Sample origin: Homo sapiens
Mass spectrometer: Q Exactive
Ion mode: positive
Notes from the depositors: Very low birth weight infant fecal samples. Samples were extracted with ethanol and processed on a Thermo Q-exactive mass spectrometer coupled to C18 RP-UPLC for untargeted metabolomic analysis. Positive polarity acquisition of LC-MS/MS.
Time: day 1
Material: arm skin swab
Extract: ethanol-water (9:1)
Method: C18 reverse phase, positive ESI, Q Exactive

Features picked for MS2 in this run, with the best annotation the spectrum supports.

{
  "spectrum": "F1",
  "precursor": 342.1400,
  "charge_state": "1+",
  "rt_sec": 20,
  "peaks": [[69.0339, 0.248, "C4H5O+"], [73.0288, 0.167, "C3H5O2+"], [75.0445, 0.116, "C3H7O2+"], [81.0338, 0.097, "C5H5O+"], [85.0286, 1.000, "C4H5O2+"], [97.0286, 0.605, "C5H5O2+"], [99.0443, 0.120, "C5H7O2+"], [103.0391, 0.282, "C4H7O3+"], [105.0337, 0.209, "C7H5O+"], [115.0392, 0.485, "C5H7O3+"], [127.0392, 0.838, "C6H7O3+"], [133.0497, 0.126, "C5H9O4+"], [145.0498, 0.595, "C6H9O4+ (loss of C6H15NO6)"], [157.0498, 0.136, "C7H9O4+ (loss of C5H15NO6)"], [159.0656, 0.105, "C7H11O4+ (loss of C5H13NO6)"], [163.0605, 0.254, "C6H11O5+ (loss of C6H13NO5)"], [163.0756, 0.365, "C10H11O2+ (loss of C2H13NO8)"], [175.0606, 0.234, "C7H11O5+ (loss of C5H13NO5)"]]
}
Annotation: C12H24NO10+; most likely C12H20O10 as [M+NH4]+. No structure assigned.
Chance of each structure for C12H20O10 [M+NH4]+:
bis-fructose 2',1:2,1'-dianhydride, OCC1OC2(COC3(CO2)OC(CO)C(O)C3O)C(O)C1O 11%
OCC1OC(O)C(O)C(O)C1OC1OC2COC(C2O)C1O 10%
OCC1OC2OCC3(OCC(O)C(O)C3O)OC2C(O)C1O 10%
OCC1OC2OC3C(OC(CO)C(O)C3O)OC2C(O)C1O 10%
OCC1OC2OCC3(OC(CO)C(O)C3O)OC2C(O)C1O 9%
something else 50%

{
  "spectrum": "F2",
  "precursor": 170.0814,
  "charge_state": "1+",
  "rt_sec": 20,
  "peaks": [[70.0655, 0.037, "C4H8N+ (loss of C4H4O3)"], [71.0495, 0.075, "C4H7O+ (loss of C4H5NO2)"], [72.0448, 0.016, "C3H6NO+ (loss of C5H6O2)"], [84.0445, 0.016, "C4H6NO+ (loss of C4H6O2)"], [89.0711, 0.026], [101.0347, 0.025], [111.0442, 0.017, "C6H7O2+ (loss of C2H5NO)"], [112.0871, 0.023], [119.0180, 0.018], [126.0552, 0.310, "C6H8NO2+ (loss of C2H4O)"], [127.0586, 0.020], [128.0234, 0.017], [134.0603, 0.025, "C8H8NO+ (loss of 2 H2O)"], [138.0553, 0.053, "C7H8NO2+ (loss of CH4O)"], [141.0549, 0.018, "C7H9O3+ (loss of CH3N)"], [142.0499, 0.019, "C6H8NO3+ (loss of C2H4)"], [152.0710, 0.125, "C8H10NO2+ (loss of H2O)"], [170.0815, 1.000, "C8H12NO3+ precursor"]]
}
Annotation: Ion formula C8H12NO3+; adduct and structure open.
Chance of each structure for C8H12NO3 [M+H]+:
1-(2-hydroxyethyl)-2-methylpyridin-1-ium-3,4-diol, Cc1c(O)c(O)cc[n+]1CCO 10%
something else 90%

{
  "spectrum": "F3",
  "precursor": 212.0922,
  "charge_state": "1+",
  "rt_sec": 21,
  "peaks": [[70.0655, 0.091, "C4H8N+ (loss of C6H6O4)"], [86.0602, 0.058, "C4H8NO+ (loss of C6H6O3)"], [87.0443, 0.921, "C4H7O2+ (loss of C6H7NO2)"], [88.0475, 0.048], [105.0337, 0.139, "C7H5O+ (loss of C3H9NO3)"], [108.0445, 0.458, "C6H6NO+ (loss of C4H8O3)"], [110.0604, 0.050, "C6H8NO+ (loss of C4H6O3)"], [112.0869, 0.046], [126.0552, 0.936, "C6H8NO2+ (loss of C4H6O2)"], [127.0587, 0.084], [149.0601, 0.224, "C9H9O2+ (loss of CH5NO2)"], [152.0710, 0.049, "C8H10NO2+ (loss of C2H4O2)"], [166.0865, 0.057, "C9H12NO2+ (loss of CH2O2)"], [168.0657, 0.083, "C8H10NO3+ (loss of C2H4O)"], [180.0657, 0.109, "C9H10NO3+ (loss of CH4O)"], [194.0814, 0.458, "C10H12NO3+ (loss of H2O)"], [195.0864, 0.051], [212.0921, 1.000, "C10H14NO4+ precursor"]]
}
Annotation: Ion formula C10H14NO4+; adduct and structure open.
Chance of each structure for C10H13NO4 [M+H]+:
4-[2-formyl-5-(hydroxymethyl)pyrrol-1-yl]butanoic acid, O=Cc1ccc(CO)n1CCCC(=O)O 15%
4-[5-hydroxy-2-(hydroxymethyl)pyridin-1-ium-1-yl]butanoate, O=C([O-])CCC[n+]1cc(O)ccc1CO 8%
4-(3-hydroxy-2-methyl-4-oxo-1-pyridinyl)butanoic acid, Cc1c(O)c(=O)ccn1CCCC(=O)O 3%
something else 74%

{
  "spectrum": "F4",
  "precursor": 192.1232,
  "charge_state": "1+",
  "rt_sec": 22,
  "peaks": [[59.0497, 0.167, "C3H7O+ (loss of C5H11NO3)"], [71.0496, 0.133, "C4H7O+ (loss of C4H11NO3)"], [85.0287, 0.134, "C4H5O2+ (loss of C4H13NO2)"], [86.0603, 0.206], [87.0443, 0.132, "C4H7O2+ (loss of C4H11NO2)"], [93.0701, 0.130, "C7H9+ (loss of CH9NO4)"], [97.0650, 0.227, "C6H9O+ (loss of C2H9NO3)"], [111.0807, 0.118, "C7H11O+ (loss of CH7NO3)"], [114.0916, 0.312], [115.0756, 0.168, "C6H11O2+ (loss of C2H7NO2)"], [128.1072, 1.000], [129.0912, 0.127, "C7H13O2+ (loss of CH5NO2)"], [139.0757, 0.218, "C8H11O2+ (loss of 2 H2O + NH3)"], [146.1179, 0.140], [157.0863, 0.169, "C8H13O3+ (loss of H2O + NH3)"], [160.0975, 0.107, "C7H14NO3+ (loss of CH4O)"], [174.1130, 0.367, "C8H16NO3+ (loss of H2O)"], [174.9923, 0.116]]
}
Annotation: Ion formula C8H18NO4+; adduct and structure open.

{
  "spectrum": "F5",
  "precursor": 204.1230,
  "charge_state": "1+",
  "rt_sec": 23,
  "peaks": [[69.0339, 0.082, "C4H5O+ (loss of C5H13NO3)"], [81.0339, 0.075, "C5H5O+ (loss of C4H13NO3)"], [83.0493, 0.073, "C5H7O+ (loss of C4H11NO3)"], [85.0286, 0.117, "C4H5O2+ (loss of C5H13NO2)"], [86.0966, 0.100, "C5H12N+ (loss of C4H6O4)"], [87.0443, 0.122, "C4H7O2+ (loss of C5H11NO2)"], [97.0286, 0.137, "C5H5O2+ (loss of C4H13NO2)"], [99.0441, 0.103, "C5H7O2+ (loss of C4H11NO2)"], [115.0392, 0.181, "C5H7O3+ (loss of C4H11NO)"], [125.0236, 0.077], [127.0393, 0.081, "C6H7O3+ (loss of C3H11NO)"], [140.0710, 0.089, "C7H10NO2+ (loss of C2H8O2)"], [140.1072, 0.084, "C8H14NO+ (loss of CH2O2 + H2O)"], [143.0342, 0.383], [153.0188, 0.113], [158.1179, 1.000, "C8H16NO2+ (loss of CH2O2)"], [159.1214, 0.094], [204.1213, 0.133, "C9H18NO4+ precursor"]]
}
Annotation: Ion formula C9H18NO4+; adduct and structure open. Class: Carboxylic acids and derivatives.

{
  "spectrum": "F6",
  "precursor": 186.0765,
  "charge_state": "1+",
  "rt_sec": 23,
  "peaks": [[71.0495, 0.107, "C4H7O+ (loss of C4H5NO3)"], [81.0338, 0.100, "C5H5O+ (loss of C3H7NO3)"], [81.0703, 0.094, "C6H9+ (loss of C2H3NO4)"], [84.0447, 0.103, "C4H6NO+ (loss of C4H6O3)"], [85.0286, 0.086, "C4H5O2+ (loss of C4H7NO2)"], [95.0494, 0.103, "C6H7O+ (loss of C2H5NO3)"], [98.0603, 0.136, "C5H8NO+ (loss of C3H4O3)"], [109.0651, 0.094, "C7H9O+ (loss of CH3NO3)"], [112.0759, 0.236, "C6H10NO+ (loss of C2H2O3)"], [123.0809, 0.084], [126.0553, 0.432, "C6H8NO2+ (loss of C2H4O2)"], [127.0395, 0.083, "C6H7O3+ (loss of C2H5NO)"], [130.0502, 0.138, "C5H8NO3+ (loss of C3H4O)"], [140.0709, 1.000, "C7H10NO2+ (loss of CH2O2)"], [141.0554, 0.125, "C7H9O3+ (loss of CH3NO)"], [142.0502, 0.102, "C6H8NO3+ (loss of C2H4O)"], [168.0658, 0.156, "C8H10NO3+ (loss of H2O)"], [186.0765, 0.580, "C8H12NO4+ precursor"]]
}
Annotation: Ion formula C8H12NO4+; adduct and structure open.

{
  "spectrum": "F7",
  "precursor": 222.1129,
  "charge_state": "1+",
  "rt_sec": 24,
  "peaks": [[69.0339, 0.084, "C4H5O+ (loss of C8H11NO2)"], [81.0338, 0.067, "C5H5O+ (loss of C7H11NO2)"], [83.0496, 0.104, "C5H7O+ (loss of C7H9NO2)"], [85.0285, 0.065, "C4H5O2+ (loss of C8H11NO)"], [87.0443, 0.619, "C4H7O2+ (loss of C8H9NO)"], [95.0492, 0.087, "C6H7O+ (loss of C6H9NO2)"], [97.0285, 0.077, "C5H5O2+ (loss of C7H11NO)"], [99.0443, 0.105, "C5H7O2+ (loss of C7H9NO)"], [111.0442, 0.064, "C6H7O2+ (loss of C6H9NO)"], [113.0598, 0.064, "C6H9O2+ (loss of C6H7NO)"], [129.0547, 0.100, "C6H9O3+ (loss of C6H7N)"], [136.0760, 0.656, "C8H10NO+ (loss of C4H6O2)"], [141.0548, 0.105, "C7H9O3+ (loss of C5H7N)"], [163.0397, 0.095, "C9H7O3+ (loss of C3H9N)"], [169.0495, 0.074], [169.0856, 0.099, "C9H13O3+ (loss of C3H3N)"], [187.0611, 0.149], [222.1129, 1.000, "C12H16NO3+ precursor"]]
}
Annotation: C12H16NO3+; most likely C12H15NO3 as [M+H]+. No structure assigned.

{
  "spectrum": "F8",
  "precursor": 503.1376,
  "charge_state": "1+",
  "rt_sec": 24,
  "peaks": [[85.0286, 0.021], [177.0162, 0.298, "C7H6NaO4+"], [178.0238, 0.130, "C7H7NaO4+•"], [179.0309, 0.056, "C7H8NaO4+"], [185.0424, 0.084, "C6H10NaO5+"], [309.0582, 0.054, "C12H14NaO8+ (loss of C7H14O6)"], [323.0754, 0.018], [340.0774, 0.124, "C13H17NaO9+•"], [341.0851, 0.896, "C13H18NaO9+ (loss of C6H10O5)"], [342.0896, 0.101], [503.1373, 1.000, "C19H28NaO14+ precursor"]]
}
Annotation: C19H28NaO14+; most likely C19H28O14 as [M+Na]+. No structure assigned. Class: Organooxygen compounds.
Chance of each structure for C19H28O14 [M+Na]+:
COc1cc(O)cc(OC2OC(CO)C(O)C(O)C2O)c1OC1OC(CO)C(O)C(O)C1O (in silico) 11%
COc1c(OC2OC(CO)C(O)C(O)C2O)ccc(OC2OC(CO)C(O)C(O)C2O)c1O (in silico) 4%
COc1cc(OC2OC(CO)C(O)C(O)C2O)cc(O)c1OC1OC(CO)C(O)C(O)C1O (in silico) 4%
something else 81%
